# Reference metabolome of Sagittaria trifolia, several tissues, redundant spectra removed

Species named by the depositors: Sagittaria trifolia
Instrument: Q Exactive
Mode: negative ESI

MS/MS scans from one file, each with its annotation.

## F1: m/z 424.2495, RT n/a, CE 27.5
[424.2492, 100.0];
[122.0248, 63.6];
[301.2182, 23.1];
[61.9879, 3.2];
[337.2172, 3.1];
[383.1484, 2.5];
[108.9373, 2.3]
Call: Tentative composition C26H34NO4-. (p = 0.88).
Annotated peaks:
424.2492: precursor
337.2172: C23H29O2- loss of C3H5NO2
301.2182: C20H29O2- loss of C6H5NO2
122.0248: C6H4NO2-

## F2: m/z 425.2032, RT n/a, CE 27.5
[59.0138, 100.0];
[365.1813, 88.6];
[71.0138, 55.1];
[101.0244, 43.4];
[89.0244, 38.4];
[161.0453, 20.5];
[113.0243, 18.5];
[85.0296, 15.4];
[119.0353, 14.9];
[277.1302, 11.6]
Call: The ion is C18H33O11-. (p = 1.00).
Annotated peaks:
365.1813: C16H29O9- loss of C2H4O2
277.1302: C12H21O7- loss of C6H12O4
161.0453: C6H9O5-
119.0353: C4H7O4-
113.0243: C5H5O3-
101.0244: C4H5O3-
89.0244: C3H5O3-
85.0296: C4H5O2-
71.0138: C3H3O2-
59.0138: C2H3O2-

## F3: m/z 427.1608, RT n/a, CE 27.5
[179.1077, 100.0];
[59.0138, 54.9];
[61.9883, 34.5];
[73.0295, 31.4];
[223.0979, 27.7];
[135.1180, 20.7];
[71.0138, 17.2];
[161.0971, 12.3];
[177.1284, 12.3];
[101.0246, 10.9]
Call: The ion is C20H27O10-. (p = 1.00).
Annotated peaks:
223.0979: C12H15O4-
179.1077: C11H15O2-
177.1284: C12H17O-
161.0971: C11H13O-
135.1180: C10H15-
101.0246: C4H5O3-
73.0295: C3H5O2-
71.0138: C3H3O2-
59.0138: C2H3O2-
